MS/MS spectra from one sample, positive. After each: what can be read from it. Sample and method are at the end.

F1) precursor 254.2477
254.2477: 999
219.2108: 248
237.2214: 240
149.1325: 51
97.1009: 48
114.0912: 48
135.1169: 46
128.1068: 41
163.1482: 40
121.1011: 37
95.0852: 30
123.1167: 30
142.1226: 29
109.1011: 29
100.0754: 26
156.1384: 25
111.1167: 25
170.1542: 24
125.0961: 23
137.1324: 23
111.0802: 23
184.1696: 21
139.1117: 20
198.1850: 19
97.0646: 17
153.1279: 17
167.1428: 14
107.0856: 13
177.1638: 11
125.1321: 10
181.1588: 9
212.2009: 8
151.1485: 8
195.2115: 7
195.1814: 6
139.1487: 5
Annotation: Ion C16H32NO+, likely [M+H]+ of C16H31NO; structure open. Retention time: 35.2 min.
Annotated peaks: 254.2477 C16H32NO+ precursor; 237.2214 C16H29O+ loss of NH3; 219.2108 C16H27+ loss of H2O + NH3; 198.1850 C12H24NO+ loss of C4H8; 184.1696 C11H22NO+ loss of C5H10; 177.1638 C13H21+ loss of C3H11NO; 170.1542 C10H20NO+ loss of C6H12; 167.1428 C11H19O+ loss of C5H13N; 156.1384 C9H18NO+ loss of C7H14; 153.1279 C10H17O+ loss of C6H15N; 142.1226 C8H16NO+ loss of C8H16; 139.1117 C9H15O+ loss of C7H17N; 137.1324 C10H17+ loss of C6H15NO; 135.1169 C10H15+ loss of C6H17NO; 128.1068 C7H14NO+ loss of C9H18; 125.1321 C9H17+ loss of C7H15NO; 125.0961 C8H13O+ loss of C8H19N; 123.1167 C9H15+ loss of C7H17NO; 121.1011 C9H13+ loss of C7H19NO; 114.0912 C6H12NO+ loss of C10H20; 111.1167 C8H15+ loss of C8H17NO; 111.0802 C7H11O+ loss of C9H21N; 109.1011 C8H13+ loss of C8H19NO; 107.0856 C8H11+ loss of C8H21NO; 100.0754 C5H10NO+ loss of C11H22; 97.1009 C7H13+ loss of C9H19NO; 97.0646 C6H9O+ loss of C10H23N; 95.0852 C7H11+ loss of C9H21NO

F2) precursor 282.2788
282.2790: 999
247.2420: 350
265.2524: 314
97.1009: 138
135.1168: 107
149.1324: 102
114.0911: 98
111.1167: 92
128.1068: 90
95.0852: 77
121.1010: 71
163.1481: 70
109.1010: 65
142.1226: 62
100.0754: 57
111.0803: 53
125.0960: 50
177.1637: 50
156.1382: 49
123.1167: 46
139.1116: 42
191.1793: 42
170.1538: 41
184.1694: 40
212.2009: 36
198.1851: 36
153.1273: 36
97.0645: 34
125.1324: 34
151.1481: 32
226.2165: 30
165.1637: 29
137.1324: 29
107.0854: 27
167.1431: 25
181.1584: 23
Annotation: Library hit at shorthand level: FA 18:1 amide | C18H35NO | [M+H]+. Double-bond position and branching are not determined. Retention time: 33.7 min.
Annotated peaks: 282.2790 C18H36NO+ precursor; 265.2524 C18H33O+ loss of NH3; 247.2420 C18H31+ loss of H2O + NH3; 226.2165 C14H28NO+ loss of C4H8; 212.2009 C13H26NO+ loss of C5H10; 198.1851 C12H24NO+ loss of C6H12; 184.1694 C11H22NO+ loss of C7H14; 181.1584 C12H21O+ loss of C6H15N; 170.1538 C10H20NO+ loss of C8H16; 167.1431 C11H19O+ loss of C7H17N; 165.1637 C12H21+ loss of C6H15NO; 156.1382 C9H18NO+ loss of C9H18; 153.1273 C10H17O+ loss of C8H19N; 151.1481 C11H19+ loss of C7H17NO; 149.1324 C11H17+ loss of C7H19NO; 142.1226 C8H16NO+ loss of C10H20; 139.1116 C9H15O+ loss of C9H21N; 137.1324 C10H17+ loss of C8H19NO; 135.1168 C10H15+ loss of C8H21NO; 128.1068 C7H14NO+ loss of C11H22; 125.1324 C9H17+ loss of C9H19NO; 125.0960 C8H13O+ loss of C10H23N; 123.1167 C9H15+ loss of C9H21NO; 121.1010 C9H13+ loss of C9H23NO; 114.0911 C6H12NO+ loss of C12H24; 111.1167 C8H15+ loss of C10H21NO; 111.0803 C7H11O+ loss of C11H25N; 109.1010 C8H13+ loss of C10H23NO; 107.0854 C8H11+ loss of C10H25NO; 100.0754 C5H10NO+ loss of C13H26; 97.1009 C7H13+ loss of C11H23NO; 97.0645 C6H9O+ loss of C12H27N; 95.0852 C7H11+ loss of C11H25NO

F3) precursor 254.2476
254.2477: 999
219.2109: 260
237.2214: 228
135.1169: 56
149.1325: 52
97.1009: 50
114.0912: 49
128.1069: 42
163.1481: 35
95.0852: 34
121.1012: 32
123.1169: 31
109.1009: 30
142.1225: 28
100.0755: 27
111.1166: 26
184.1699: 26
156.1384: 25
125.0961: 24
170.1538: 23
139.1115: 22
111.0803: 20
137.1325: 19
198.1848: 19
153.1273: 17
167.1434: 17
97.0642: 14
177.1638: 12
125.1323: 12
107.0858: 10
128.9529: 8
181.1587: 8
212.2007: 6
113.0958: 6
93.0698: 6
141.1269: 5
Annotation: Ion C16H32NO+, likely [M+H]+ of C16H31NO; structure open. Retention time: 36.7 min.
Annotated peaks: 254.2477 C16H32NO+ precursor; 237.2214 C16H29O+ loss of NH3; 219.2109 C16H27+ loss of H2O + NH3; 198.1848 C12H24NO+ loss of C4H8; 184.1699 C11H22NO+ loss of C5H10; 177.1638 C13H21+ loss of C3H11NO; 170.1538 C10H20NO+ loss of C6H12; 167.1434 C11H19O+ loss of C5H13N; 156.1384 C9H18NO+ loss of C7H14; 153.1273 C10H17O+ loss of C6H15N; 142.1225 C8H16NO+ loss of C8H16; 139.1115 C9H15O+ loss of C7H17N; 137.1325 C10H17+ loss of C6H15NO; 135.1169 C10H15+ loss of C6H17NO; 128.1069 C7H14NO+ loss of C9H18; 125.1323 C9H17+ loss of C7H15NO; 125.0961 C8H13O+ loss of C8H19N; 123.1169 C9H15+ loss of C7H17NO; 121.1012 C9H13+ loss of C7H19NO; 114.0912 C6H12NO+ loss of C10H20; 111.1166 C8H15+ loss of C8H17NO; 111.0803 C7H11O+ loss of C9H21N; 109.1009 C8H13+ loss of C8H19NO; 107.0858 C8H11+ loss of C8H21NO; 100.0755 C5H10NO+ loss of C11H22; 97.1009 C7H13+ loss of C9H19NO; 97.0642 C6H9O+ loss of C10H23N; 95.0852 C7H11+ loss of C9H21NO

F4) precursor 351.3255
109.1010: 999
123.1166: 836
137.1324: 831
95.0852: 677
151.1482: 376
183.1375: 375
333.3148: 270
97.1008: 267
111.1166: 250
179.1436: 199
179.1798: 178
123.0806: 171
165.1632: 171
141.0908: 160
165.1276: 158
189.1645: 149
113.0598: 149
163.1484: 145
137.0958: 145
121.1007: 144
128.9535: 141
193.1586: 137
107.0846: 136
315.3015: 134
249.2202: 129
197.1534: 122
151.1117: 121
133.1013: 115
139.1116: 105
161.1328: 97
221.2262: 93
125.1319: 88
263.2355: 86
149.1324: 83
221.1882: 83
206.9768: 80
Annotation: Composition C23H43O2+; not identified further. Retention time: 34.8 min.
Annotated peaks: 333.3148 C23H41O+ loss of H2O; 249.2202 C17H29O+ loss of C6H14O; 221.2262 C16H29+ loss of C7H14O2; 197.1534 C12H21O2+ loss of C11H22; 193.1586 C13H21O+ loss of C10H22O; 189.1645 C14H21+ loss of C9H22O2; 183.1375 C11H19O2+ loss of C12H24; 179.1798 C13H23+ loss of C10H20O2; 179.1436 C12H19O+ loss of C11H24O; 165.1632 C12H21+ loss of C11H22O2; 165.1276 C11H17O+ loss of C12H26O; 163.1484 C12H19+ loss of C11H24O2; 161.1328 C12H17+ loss of C11H26O2; 151.1482 C11H19+; 151.1117 C10H15O+; 149.1324 C11H17+; 141.0908 C8H13O2+; 139.1116 C9H15O+; 137.1324 C10H17+; 137.0958 C9H13O+; 133.1013 C10H13+; 125.1319 C9H17+; 123.1166 C9H15+; 123.0806 C8H11O+; 121.1007 C9H13+; 113.0598 C6H9O2+; 111.1166 C8H15+; 109.1010 C8H13+; 107.0846 C8H11+; 97.1008 C7H13+; 95.0852 C7H11+

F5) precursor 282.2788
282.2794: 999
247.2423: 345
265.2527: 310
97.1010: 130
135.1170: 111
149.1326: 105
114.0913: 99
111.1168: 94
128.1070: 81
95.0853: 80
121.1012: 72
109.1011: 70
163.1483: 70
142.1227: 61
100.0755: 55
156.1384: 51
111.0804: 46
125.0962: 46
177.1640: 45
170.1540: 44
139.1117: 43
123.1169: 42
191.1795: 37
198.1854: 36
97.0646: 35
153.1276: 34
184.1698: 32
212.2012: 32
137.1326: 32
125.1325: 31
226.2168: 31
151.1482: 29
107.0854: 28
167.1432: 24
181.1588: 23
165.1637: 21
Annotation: [M+H]+ of FA 18:1 amide, C18H35NO; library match, given at the level the spectrum supports. Retention time: 34.7 min.
Annotated peaks: 282.2794 C18H36NO+ precursor; 265.2527 C18H33O+ loss of NH3; 247.2423 C18H31+ loss of H2O + NH3; 226.2168 C14H28NO+ loss of C4H8; 212.2012 C13H26NO+ loss of C5H10; 198.1854 C12H24NO+ loss of C6H12; 184.1698 C11H22NO+ loss of C7H14; 181.1588 C12H21O+ loss of C6H15N; 170.1540 C10H20NO+ loss of C8H16; 167.1432 C11H19O+ loss of C7H17N; 165.1637 C12H21+ loss of C6H15NO; 156.1384 C9H18NO+ loss of C9H18; 153.1276 C10H17O+ loss of C8H19N; 151.1482 C11H19+ loss of C7H17NO; 149.1326 C11H17+ loss of C7H19NO; 142.1227 C8H16NO+ loss of C10H20; 139.1117 C9H15O+ loss of C9H21N; 137.1326 C10H17+ loss of C8H19NO; 135.1170 C10H15+ loss of C8H21NO; 128.1070 C7H14NO+ loss of C11H22; 125.1325 C9H17+ loss of C9H19NO; 125.0962 C8H13O+ loss of C10H23N; 123.1169 C9H15+ loss of C9H21NO; 121.1012 C9H13+ loss of C9H23NO; 114.0913 C6H12NO+ loss of C12H24; 111.1168 C8H15+ loss of C10H21NO; 111.0804 C7H11O+ loss of C11H25N; 109.1011 C8H13+ loss of C10H23NO; 107.0854 C8H11+ loss of C10H25NO; 100.0755 C5H10NO+ loss of C13H26; 97.1010 C7H13+ loss of C11H23NO; 97.0646 C6H9O+ loss of C12H27N; 95.0853 C7H11+ loss of C11H25NO

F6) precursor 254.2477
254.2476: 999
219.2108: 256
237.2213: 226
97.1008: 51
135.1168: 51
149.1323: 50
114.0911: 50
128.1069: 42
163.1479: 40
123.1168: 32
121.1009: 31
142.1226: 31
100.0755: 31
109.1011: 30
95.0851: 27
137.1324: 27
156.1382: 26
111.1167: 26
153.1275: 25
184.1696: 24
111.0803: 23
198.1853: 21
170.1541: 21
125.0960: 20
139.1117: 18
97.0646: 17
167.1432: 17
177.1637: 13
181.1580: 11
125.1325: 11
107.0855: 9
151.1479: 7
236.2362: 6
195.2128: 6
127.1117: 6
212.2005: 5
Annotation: Ion C16H32NO+, likely [M+H]+ of C16H31NO; structure open. Retention time: 34.1 min.
Annotated peaks: 254.2476 C16H32NO+ precursor; 237.2213 C16H29O+ loss of NH3; 219.2108 C16H27+ loss of H2O + NH3; 198.1853 C12H24NO+ loss of C4H8; 184.1696 C11H22NO+ loss of C5H10; 181.1580 C12H21O+ loss of C4H11N; 177.1637 C13H21+ loss of C3H11NO; 170.1541 C10H20NO+ loss of C6H12; 167.1432 C11H19O+ loss of C5H13N; 156.1382 C9H18NO+ loss of C7H14; 153.1275 C10H17O+ loss of C6H15N; 142.1226 C8H16NO+ loss of C8H16; 139.1117 C9H15O+ loss of C7H17N; 137.1324 C10H17+ loss of C6H15NO; 135.1168 C10H15+ loss of C6H17NO; 128.1069 C7H14NO+ loss of C9H18; 125.1325 C9H17+ loss of C7H15NO; 125.0960 C8H13O+ loss of C8H19N; 123.1168 C9H15+ loss of C7H17NO; 121.1009 C9H13+ loss of C7H19NO; 114.0911 C6H12NO+ loss of C10H20; 111.1167 C8H15+ loss of C8H17NO; 111.0803 C7H11O+ loss of C9H21N; 109.1011 C8H13+ loss of C8H19NO; 100.0755 C5H10NO+ loss of C11H22; 97.1008 C7H13+ loss of C9H19NO; 97.0646 C6H9O+ loss of C10H23N; 95.0851 C7H11+ loss of C9H21NO

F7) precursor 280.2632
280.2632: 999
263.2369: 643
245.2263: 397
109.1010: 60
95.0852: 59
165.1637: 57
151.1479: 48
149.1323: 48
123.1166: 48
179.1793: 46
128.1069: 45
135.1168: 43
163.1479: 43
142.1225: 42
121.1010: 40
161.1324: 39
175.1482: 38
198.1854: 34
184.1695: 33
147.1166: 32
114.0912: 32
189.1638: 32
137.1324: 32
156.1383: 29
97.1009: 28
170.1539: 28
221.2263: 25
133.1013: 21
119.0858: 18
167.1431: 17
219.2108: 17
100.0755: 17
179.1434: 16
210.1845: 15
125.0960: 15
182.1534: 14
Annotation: Composition C18H34NO+; not identified further. Likely class: Fatty Acyls. Retention time: 34.4 min.
Annotated peaks: 280.2632 C18H34NO+ precursor; 263.2369 C18H31O+ loss of NH3; 245.2263 C18H29+ loss of H2O + NH3; 198.1854 C12H24NO+ loss of C6H10; 184.1695 C11H22NO+ loss of C7H12; 179.1793 C13H23+ loss of C5H11NO; 170.1539 C10H20NO+ loss of C8H14; 165.1637 C12H21+ loss of C6H13NO; 163.1479 C12H19+ loss of C6H15NO; 156.1383 C9H18NO+ loss of C9H16; 151.1479 C11H19+ loss of C7H15NO; 149.1323 C11H17+ loss of C7H17NO; 147.1166 C11H15+ loss of C7H19NO; 142.1225 C8H16NO+ loss of C10H18; 137.1324 C10H17+ loss of C8H17NO; 135.1168 C10H15+ loss of C8H19NO; 128.1069 C7H14NO+ loss of C11H20; 123.1166 C9H15+ loss of C9H19NO; 121.1010 C9H13+ loss of C9H21NO; 114.0912 C6H12NO+ loss of C12H22; 109.1010 C8H13+ loss of C10H21NO; 97.1009 C7H13+ loss of C11H21NO; 95.0852 C7H11+ loss of C11H23NO

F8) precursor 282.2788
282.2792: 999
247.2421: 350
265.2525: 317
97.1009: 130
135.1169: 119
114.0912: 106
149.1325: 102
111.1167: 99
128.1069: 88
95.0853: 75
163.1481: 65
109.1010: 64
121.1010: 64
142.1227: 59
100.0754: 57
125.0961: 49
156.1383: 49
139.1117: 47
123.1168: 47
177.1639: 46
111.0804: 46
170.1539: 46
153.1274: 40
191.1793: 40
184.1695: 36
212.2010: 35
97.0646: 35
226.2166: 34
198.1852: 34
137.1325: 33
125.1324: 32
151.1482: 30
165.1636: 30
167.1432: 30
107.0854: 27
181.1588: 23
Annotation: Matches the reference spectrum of FA 18:1 amide: C18H35NO, ion [M+H]+. Retention time: 35.8 min.
Annotated peaks: 282.2792 C18H36NO+ precursor; 265.2525 C18H33O+ loss of NH3; 247.2421 C18H31+ loss of H2O + NH3; 226.2166 C14H28NO+ loss of C4H8; 212.2010 C13H26NO+ loss of C5H10; 198.1852 C12H24NO+ loss of C6H12; 184.1695 C11H22NO+ loss of C7H14; 181.1588 C12H21O+ loss of C6H15N; 170.1539 C10H20NO+ loss of C8H16; 167.1432 C11H19O+ loss of C7H17N; 165.1636 C12H21+ loss of C6H15NO; 156.1383 C9H18NO+ loss of C9H18; 153.1274 C10H17O+ loss of C8H19N; 151.1482 C11H19+ loss of C7H17NO; 149.1325 C11H17+ loss of C7H19NO; 142.1227 C8H16NO+ loss of C10H20; 139.1117 C9H15O+ loss of C9H21N; 137.1325 C10H17+ loss of C8H19NO; 135.1169 C10H15+ loss of C8H21NO; 128.1069 C7H14NO+ loss of C11H22; 125.1324 C9H17+ loss of C9H19NO; 125.0961 C8H13O+ loss of C10H23N; 123.1168 C9H15+ loss of C9H21NO; 121.1010 C9H13+ loss of C9H23NO; 114.0912 C6H12NO+ loss of C12H24; 111.1167 C8H15+ loss of C10H21NO; 111.0804 C7H11O+ loss of C11H25N; 109.1010 C8H13+ loss of C10H23NO; 107.0854 C8H11+ loss of C10H25NO; 100.0754 C5H10NO+ loss of C13H26; 97.1009 C7H13+ loss of C11H23NO; 97.0646 C6H9O+ loss of C12H27N; 95.0853 C7H11+ loss of C11H25NO

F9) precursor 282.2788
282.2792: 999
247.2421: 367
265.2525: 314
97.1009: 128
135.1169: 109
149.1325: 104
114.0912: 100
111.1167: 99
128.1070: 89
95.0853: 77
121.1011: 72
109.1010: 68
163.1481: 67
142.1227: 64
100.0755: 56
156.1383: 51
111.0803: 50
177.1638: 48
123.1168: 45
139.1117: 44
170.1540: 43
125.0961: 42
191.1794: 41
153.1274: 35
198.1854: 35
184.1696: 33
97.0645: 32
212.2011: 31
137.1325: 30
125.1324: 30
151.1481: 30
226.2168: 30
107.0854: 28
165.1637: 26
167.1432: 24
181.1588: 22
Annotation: [M+H]+ of FA 18:1 amide, C18H35NO; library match, given at the level the spectrum supports. The chain is known only by its carbons and double bonds. Retention time: 36.8 min.
Annotated peaks: 282.2792 C18H36NO+ precursor; 265.2525 C18H33O+ loss of NH3; 247.2421 C18H31+ loss of H2O + NH3; 226.2168 C14H28NO+ loss of C4H8; 212.2011 C13H26NO+ loss of C5H10; 198.1854 C12H24NO+ loss of C6H12; 184.1696 C11H22NO+ loss of C7H14; 181.1588 C12H21O+ loss of C6H15N; 170.1540 C10H20NO+ loss of C8H16; 167.1432 C11H19O+ loss of C7H17N; 165.1637 C12H21+ loss of C6H15NO; 156.1383 C9H18NO+ loss of C9H18; 153.1274 C10H17O+ loss of C8H19N; 151.1481 C11H19+ loss of C7H17NO; 149.1325 C11H17+ loss of C7H19NO; 142.1227 C8H16NO+ loss of C10H20; 139.1117 C9H15O+ loss of C9H21N; 137.1325 C10H17+ loss of C8H19NO; 135.1169 C10H15+ loss of C8H21NO; 128.1070 C7H14NO+ loss of C11H22; 125.1324 C9H17+ loss of C9H19NO; 125.0961 C8H13O+ loss of C10H23N; 123.1168 C9H15+ loss of C9H21NO; 121.1011 C9H13+ loss of C9H23NO; 114.0912 C6H12NO+ loss of C12H24; 111.1167 C8H15+ loss of C10H21NO; 111.0803 C7H11O+ loss of C11H25N; 109.1010 C8H13+ loss of C10H23NO; 107.0854 C8H11+ loss of C10H25NO; 100.0755 C5H10NO+ loss of C13H26; 97.1009 C7H13+ loss of C11H23NO; 97.0645 C6H9O+ loss of C12H27N; 95.0853 C7H11+ loss of C11H25NO

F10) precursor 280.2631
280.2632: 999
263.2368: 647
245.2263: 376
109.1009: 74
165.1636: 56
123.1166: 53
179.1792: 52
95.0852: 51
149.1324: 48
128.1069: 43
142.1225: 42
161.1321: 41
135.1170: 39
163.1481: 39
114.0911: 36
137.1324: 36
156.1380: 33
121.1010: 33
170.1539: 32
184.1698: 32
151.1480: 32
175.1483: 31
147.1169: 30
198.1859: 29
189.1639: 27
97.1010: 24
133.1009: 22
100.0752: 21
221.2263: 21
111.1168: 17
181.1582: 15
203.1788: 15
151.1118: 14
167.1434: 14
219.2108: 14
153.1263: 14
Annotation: Composition C18H34NO+; not identified further. Retention time: 36.5 min.
Annotated peaks: 280.2632 C18H34NO+ precursor; 263.2368 C18H31O+ loss of NH3; 245.2263 C18H29+ loss of H2O + NH3; 198.1859 C12H24NO+ loss of C6H10; 184.1698 C11H22NO+ loss of C7H12; 179.1792 C13H23+ loss of C5H11NO; 170.1539 C10H20NO+ loss of C8H14; 165.1636 C12H21+ loss of C6H13NO; 163.1481 C12H19+ loss of C6H15NO; 156.1380 C9H18NO+ loss of C9H16; 151.1480 C11H19+ loss of C7H15NO; 149.1324 C11H17+ loss of C7H17NO; 147.1169 C11H15+ loss of C7H19NO; 142.1225 C8H16NO+ loss of C10H18; 137.1324 C10H17+ loss of C8H17NO; 135.1170 C10H15+ loss of C8H19NO; 128.1069 C7H14NO+ loss of C11H20; 123.1166 C9H15+ loss of C9H19NO; 121.1010 C9H13+ loss of C9H21NO; 114.0911 C6H12NO+ loss of C12H22; 109.1009 C8H13+ loss of C10H21NO; 95.0852 C7H11+ loss of C11H23NO

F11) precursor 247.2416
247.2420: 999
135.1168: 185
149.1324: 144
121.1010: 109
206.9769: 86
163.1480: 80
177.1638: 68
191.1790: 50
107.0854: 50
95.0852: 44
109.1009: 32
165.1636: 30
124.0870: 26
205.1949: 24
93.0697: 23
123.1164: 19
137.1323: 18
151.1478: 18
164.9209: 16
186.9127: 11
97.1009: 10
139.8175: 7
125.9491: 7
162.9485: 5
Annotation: Composition C18H31+; not identified further. Retention time: 34.4 min.
Annotated peaks: 247.2420 C18H31+ precursor; 205.1949 C15H25+ loss of C3H6; 191.1790 C14H23+ loss of C4H8; 177.1638 C13H21+ loss of C5H10; 165.1636 C12H21+ loss of C6H10; 163.1480 C12H19+ loss of C6H12; 151.1478 C11H19+ loss of C7H12; 149.1324 C11H17+ loss of C7H14; 137.1323 C10H17+ loss of C8H14; 135.1168 C10H15+ loss of C8H16; 123.1164 C9H15+ loss of C9H16; 121.1010 C9H13+ loss of C9H18; 109.1009 C8H13+ loss of C10H18; 107.0854 C8H11+ loss of C10H20; 97.1009 C7H13+ loss of C11H18; 95.0852 C7H11+ loss of C11H20; 93.0697 C7H9+ loss of C11H22

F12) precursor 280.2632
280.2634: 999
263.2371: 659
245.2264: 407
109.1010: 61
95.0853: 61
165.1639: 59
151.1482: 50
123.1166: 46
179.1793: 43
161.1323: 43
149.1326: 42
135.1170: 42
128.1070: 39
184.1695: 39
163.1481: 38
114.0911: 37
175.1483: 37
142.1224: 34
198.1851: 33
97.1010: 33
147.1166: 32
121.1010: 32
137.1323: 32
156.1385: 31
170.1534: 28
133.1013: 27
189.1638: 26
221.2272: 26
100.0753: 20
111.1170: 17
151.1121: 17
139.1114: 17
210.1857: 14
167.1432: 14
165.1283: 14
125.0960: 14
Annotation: Composition C18H34NO+; not identified further. Retention time: 35.5 min.
Annotated peaks: 280.2634 C18H34NO+ precursor; 263.2371 C18H31O+ loss of NH3; 245.2264 C18H29+ loss of H2O + NH3; 198.1851 C12H24NO+ loss of C6H10; 184.1695 C11H22NO+ loss of C7H12; 179.1793 C13H23+ loss of C5H11NO; 170.1534 C10H20NO+ loss of C8H14; 165.1639 C12H21+ loss of C6H13NO; 163.1481 C12H19+ loss of C6H15NO; 156.1385 C9H18NO+ loss of C9H16; 151.1482 C11H19+ loss of C7H15NO; 149.1326 C11H17+ loss of C7H17NO; 147.1166 C11H15+ loss of C7H19NO; 142.1224 C8H16NO+ loss of C10H18; 137.1323 C10H17+ loss of C8H17NO; 135.1170 C10H15+ loss of C8H19NO; 133.1013 C10H13+ loss of C8H21NO; 128.1070 C7H14NO+ loss of C11H20; 123.1166 C9H15+ loss of C9H19NO; 121.1010 C9H13+ loss of C9H21NO; 114.0911 C6H12NO+ loss of C12H22; 109.1010 C8H13+ loss of C10H21NO; 97.1010 C7H13+ loss of C11H21NO; 95.0853 C7H11+ loss of C11H23NO

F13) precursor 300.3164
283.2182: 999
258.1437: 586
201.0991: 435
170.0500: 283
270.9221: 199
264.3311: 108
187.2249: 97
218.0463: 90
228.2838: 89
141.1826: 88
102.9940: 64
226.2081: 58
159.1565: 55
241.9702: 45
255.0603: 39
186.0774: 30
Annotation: No confident match or formula. Retention time: 35.0 min.

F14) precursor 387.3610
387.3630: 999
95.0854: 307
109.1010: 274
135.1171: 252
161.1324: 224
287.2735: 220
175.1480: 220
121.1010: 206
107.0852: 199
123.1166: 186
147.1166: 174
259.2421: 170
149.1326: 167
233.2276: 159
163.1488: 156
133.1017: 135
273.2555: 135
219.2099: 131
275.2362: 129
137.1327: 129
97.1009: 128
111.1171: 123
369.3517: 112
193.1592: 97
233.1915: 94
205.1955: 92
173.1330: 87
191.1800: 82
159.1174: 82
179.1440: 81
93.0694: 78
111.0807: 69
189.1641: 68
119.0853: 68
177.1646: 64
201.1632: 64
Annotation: Composition C27H47O+; not identified further. Retention time: 35.4 min.
Annotated peaks: 387.3630 C27H47O+ precursor; 369.3517 C27H45+ loss of H2O; 287.2735 C21H35+ loss of C6H12O; 275.2362 C19H31O+ loss of C8H16; 259.2421 C19H31+ loss of C8H16O; 219.2099 C16H27+ loss of C11H20O; 205.1955 C15H25+ loss of C12H22O; 201.1632 C15H21+ loss of C12H26O; 193.1592 C13H21O+ loss of C14H26; 191.1800 C14H23+ loss of C13H24O; 189.1641 C14H21+ loss of C13H26O; 177.1646 C13H21+; 175.1480 C13H19+; 173.1330 C13H17+; 163.1488 C12H19+; 161.1324 C12H17+; 159.1174 C12H15+; 149.1326 C11H17+; 147.1166 C11H15+; 137.1327 C10H17+; 135.1171 C10H15+; 133.1017 C10H13+; 123.1166 C9H15+; 121.1010 C9H13+; 119.0853 C9H11+; 111.1171 C8H15+; 111.0807 C7H11O+; 109.1010 C8H13+; 107.0852 C8H11+; 97.1009 C7H13+; 95.0854 C7H11+; 93.0694 C7H9+

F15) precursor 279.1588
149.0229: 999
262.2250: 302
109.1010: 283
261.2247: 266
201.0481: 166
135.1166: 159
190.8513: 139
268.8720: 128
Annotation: Ion C16H23O4+, likely [M+H]+ of C16H22O4; structure open. Retention time: 34.5 min.
Chance of each structure for C16H22O4 [M+H]+: Dibutyl phthalate, CCCCOC(=O)c1ccccc1C(=O)OCCCC: 0.30; Diisobutyl phthalate, CC(C)COC(=O)c1ccccc1C(=O)OCC(C)C: 0.11; MEHP, CCCCC(CC)COC(=O)c1ccccc1C(=O)O: 0.05; something else: 0.54
Annotated peaks: 149.0229 C8H5O3+ loss of C8H18O; 135.1166 C10H15+ loss of C6H8O4; 109.1010 C8H13+ loss of C8H10O4

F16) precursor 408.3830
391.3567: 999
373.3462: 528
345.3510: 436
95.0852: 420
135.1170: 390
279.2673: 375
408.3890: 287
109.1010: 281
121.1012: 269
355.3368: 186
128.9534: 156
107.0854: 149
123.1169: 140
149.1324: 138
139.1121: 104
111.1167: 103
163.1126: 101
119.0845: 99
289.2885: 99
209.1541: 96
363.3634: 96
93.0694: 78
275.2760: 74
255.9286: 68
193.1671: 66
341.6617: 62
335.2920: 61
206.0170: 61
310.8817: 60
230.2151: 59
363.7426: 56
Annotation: Composition C26H50NO2+; not identified further. Retention time: 33.7 min.
Annotated peaks: 391.3567 C26H47O2+ loss of NH3; 373.3462 C26H45O+ loss of H2O + NH3; 363.3634 C25H47O+ loss of CH3NO; 355.3368 C26H43+ loss of 2 H2O + NH3; 345.3510 C25H45+ loss of CH5NO2; 289.2885 C21H37+ loss of C5H13NO2; 279.2673 C19H35O+ loss of C7H15NO; 209.1541 C13H21O2+ loss of C13H29N; 163.1126 C11H15O+; 149.1324 C11H17+; 139.1121 C9H15O+; 135.1170 C10H15+; 123.1169 C9H15+; 121.1012 C9H13+; 119.0845 C9H11+; 111.1167 C8H15+; 109.1010 C8H13+; 107.0854 C8H11+; 95.0852 C7H11+; 93.0694 C7H9+

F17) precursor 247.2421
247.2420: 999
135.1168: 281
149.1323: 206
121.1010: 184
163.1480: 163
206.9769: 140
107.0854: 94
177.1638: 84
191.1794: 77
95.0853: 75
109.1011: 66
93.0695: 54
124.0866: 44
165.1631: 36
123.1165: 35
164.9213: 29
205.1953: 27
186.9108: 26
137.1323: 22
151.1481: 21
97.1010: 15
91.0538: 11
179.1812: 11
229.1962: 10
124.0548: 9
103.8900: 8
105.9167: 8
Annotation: Composition C18H31+; not identified further. Retention time: 35.8 min.
Annotated peaks: 247.2420 C18H31+ precursor; 205.1953 C15H25+ loss of C3H6; 191.1794 C14H23+ loss of C4H8; 177.1638 C13H21+ loss of C5H10; 165.1631 C12H21+ loss of C6H10; 163.1480 C12H19+ loss of C6H12; 151.1481 C11H19+ loss of C7H12; 149.1323 C11H17+ loss of C7H14; 137.1323 C10H17+ loss of C8H14; 135.1168 C10H15+ loss of C8H16; 123.1165 C9H15+ loss of C9H16; 121.1010 C9H13+ loss of C9H18; 109.1011 C8H13+ loss of C10H18; 107.0854 C8H11+ loss of C10H20; 97.1010 C7H13+ loss of C11H18; 95.0853 C7H11+ loss of C11H20; 93.0695 C7H9+ loss of C11H22

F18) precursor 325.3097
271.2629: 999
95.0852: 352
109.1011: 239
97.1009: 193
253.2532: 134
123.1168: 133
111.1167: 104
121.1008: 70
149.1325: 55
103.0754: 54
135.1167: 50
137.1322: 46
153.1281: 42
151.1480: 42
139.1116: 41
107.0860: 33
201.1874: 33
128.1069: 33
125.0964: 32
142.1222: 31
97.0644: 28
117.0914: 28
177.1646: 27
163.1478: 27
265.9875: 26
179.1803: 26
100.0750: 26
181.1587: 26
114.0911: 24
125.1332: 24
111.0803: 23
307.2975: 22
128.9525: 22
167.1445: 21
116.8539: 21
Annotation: Composition C21H41O2+; not identified further. Retention time: 36.0 min.
Chance of each structure: cyclobutyl heptadecanoate, CCCCCCCCCCCCCCCCC(=O)OC1CCC1 as [M+H]+: 0.18; CCCCCCCCCCCCCCCCC(=O)OC(C)C(C)O as [M+H-H2O]+: 0.03; something else: 0.79
Annotated peaks: 271.2629 C17H35O2+ loss of C4H6; 253.2532 C17H33O+ loss of C4H8O; 153.1281 C10H17O+ loss of C11H24O; 151.1480 C11H19+ loss of C10H22O2; 149.1325 C11H17+ loss of C10H24O2; 139.1116 C9H15O+ loss of C12H26O; 137.1322 C10H17+ loss of C11H24O2; 135.1167 C10H15+ loss of C11H26O2; 123.1168 C9H15+; 121.1008 C9H13+; 111.1167 C8H15+; 109.1011 C8H13+; 103.0754 C5H11O2+; 97.1009 C7H13+; 95.0852 C7H11+

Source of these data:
Sample origin: Homo sapiens
Mass spectrometer: LTQ Orbitrap Velos
This injection: time: 24 hours; material: Calu-3 2B4 cells; treatment: mock infection; method: lipidomics, positive mode
Data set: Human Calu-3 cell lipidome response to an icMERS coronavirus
